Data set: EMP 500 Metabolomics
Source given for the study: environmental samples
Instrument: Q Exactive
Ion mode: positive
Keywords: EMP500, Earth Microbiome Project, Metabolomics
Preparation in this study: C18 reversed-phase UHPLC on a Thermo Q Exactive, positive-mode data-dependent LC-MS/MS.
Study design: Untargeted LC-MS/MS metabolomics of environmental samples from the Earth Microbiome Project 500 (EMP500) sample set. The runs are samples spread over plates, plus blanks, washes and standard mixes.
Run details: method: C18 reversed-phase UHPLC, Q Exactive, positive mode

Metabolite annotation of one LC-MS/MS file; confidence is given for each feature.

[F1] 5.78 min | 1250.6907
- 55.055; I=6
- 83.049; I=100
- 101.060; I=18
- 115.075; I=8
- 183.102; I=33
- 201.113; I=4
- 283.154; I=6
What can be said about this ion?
No confident match or formula.

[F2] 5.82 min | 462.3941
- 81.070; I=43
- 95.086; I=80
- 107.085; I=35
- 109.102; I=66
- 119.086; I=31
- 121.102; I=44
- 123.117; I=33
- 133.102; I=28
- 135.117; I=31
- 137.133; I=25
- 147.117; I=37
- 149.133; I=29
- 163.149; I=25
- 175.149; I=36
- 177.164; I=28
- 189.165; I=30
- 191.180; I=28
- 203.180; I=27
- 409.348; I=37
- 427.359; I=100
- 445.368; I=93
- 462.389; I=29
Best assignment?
Composition C29H52NO3+; not identified further. (p = 1.00).
Annotated peaks: m/z 81.070 C6H9+; m/z 95.086 C7H11+; m/z 107.085 C8H11+; m/z 109.102 C8H13+; m/z 119.086 C9H11+; m/z 121.102 C9H13+; m/z 123.117 C9H15+; m/z 133.102 C10H13+; m/z 135.117 C10H15+; m/z 137.133 C10H17+; m/z 147.117 C11H15+; m/z 149.133 C11H17+; m/z 163.149 C12H19+; m/z 175.149 C13H19+; m/z 177.164 C13H21+; m/z 189.165 C14H21+; m/z 191.180 C14H23+; m/z 203.180 C15H23+; m/z 409.348 C29H45O+ (loss of 2 H2O + NH3); m/z 427.359 C29H47O2+ (loss of H2O + NH3); m/z 445.368 C29H49O3+ (loss of NH3)

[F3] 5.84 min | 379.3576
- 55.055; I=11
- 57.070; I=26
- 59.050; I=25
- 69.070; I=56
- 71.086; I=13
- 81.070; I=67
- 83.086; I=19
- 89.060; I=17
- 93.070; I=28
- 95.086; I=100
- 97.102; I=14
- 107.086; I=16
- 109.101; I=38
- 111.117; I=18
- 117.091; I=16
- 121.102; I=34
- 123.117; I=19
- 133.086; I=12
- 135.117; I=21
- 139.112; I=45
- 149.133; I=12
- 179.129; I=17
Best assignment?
Composition C25H47O2+; not identified further. (p = 0.92).
Annotated peaks: m/z 55.055 C4H7+; m/z 57.070 C4H9+; m/z 59.050 C3H7O+; m/z 69.070 C5H9+; m/z 71.086 C5H11+; m/z 81.070 C6H9+; m/z 83.086 C6H11+; m/z 93.070 C7H9+; m/z 95.086 C7H11+; m/z 97.102 C7H13+; m/z 107.086 C8H11+; m/z 109.101 C8H13+; m/z 111.117 C8H15+; m/z 117.091 C6H13O2+; m/z 121.102 C9H13+; m/z 123.117 C9H15+; m/z 135.117 C10H15+; m/z 139.112 C9H15O+; m/z 149.133 C11H17+
